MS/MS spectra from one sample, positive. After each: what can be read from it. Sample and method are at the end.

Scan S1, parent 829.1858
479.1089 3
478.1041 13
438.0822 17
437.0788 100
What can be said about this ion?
No annotation. Observed at 200 s.

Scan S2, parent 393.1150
393.1156 4 C15H25N2O6S2+ (precursor)
269.1033 16
268.1000 100 C13H18NO3S+
226.0534 15 C10H12NO3S+
205.1420 3
204.1384 17 C13H18NO+
106.0370 2
106.0319 2
105.0336 34 C7H5O+
100.1122 3
72.0811 8 C4H10N+
What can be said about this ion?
Likely formula C15H24N2O6S2 ([M+H]+, ion C15H25N2O6S2+). Observed at 199 s.
Chance of each structure for C15H24N2O6S2 [M+H]+: CCCN(CCC)S(=O)(=O)c1ccc(C(=O)NCCS(=O)(=O)O)cc1 (in silico) 0.23; other 0.77

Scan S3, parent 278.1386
278.1385 40 C15H20NO4+ (precursor)
261.1310 10
260.1277 51 C15H18NO3+
243.1213 15
242.1178 87 C15H16NO2+
236.9398 3
233.1360 20
232.1331 100 C14H18NO2+
218.0076 3
214.1230 27 C14H16NO+
190.0866 3
149.0231 5 C8H5O3+
83.0606 4
61.0401 30
Best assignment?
The ion is C15H20NO4+. Observed at 196 s.

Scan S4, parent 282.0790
282.0791 68 C13H16NO4S+ (precursor)
241.0356 9
240.0326 64 C10H10NO4S+
185.9937 7
184.9904 100 C7H5O4S+
168.9955 9 C7H5O3S+
149.0347 70
139.0390 34 C7H7O3+
121.0283 12 C7H5O2+
97.0888 41
96.0808 9 C6H10N+
82.0653 29 C5H8N+
68.0499 11 C4H6N+
65.0390 9 C5H5+
What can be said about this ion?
The ion is C13H16NO4S+. Observed at 200 s.

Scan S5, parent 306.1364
260.1308 47 C12H22NO3S+
247.0999 9 C11H19O4S+
242.1210 9 C12H20NO2S+
218.1195 9
200.1097 76 C10H18NOS+
146.0269 93 C5H8NO2S+
130.0497 17 C5H8NO3+
125.0962 97 C8H13O+
118.0319 100 C4H8NOS+
97.1011 26 C7H13+
81.0702 10 C6H9+
76.0218 72 C2H6NS+
61.0402 17
55.0184 29 C3H3O+
Which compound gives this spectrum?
Likely formula C13H23NO5S ([M+H]+, ion C13H24NO5S+). Observed at 197 s.

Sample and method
Species: Rattus norvegicus
Mass spectrometer: Q Exactive
Preparation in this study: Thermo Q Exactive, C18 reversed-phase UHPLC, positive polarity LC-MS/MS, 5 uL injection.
Method: C18 RP-UHPLC, Q Exactive, positive mode
Material: urine
Keywords: Urine, Plasma, metabolomics
Accession: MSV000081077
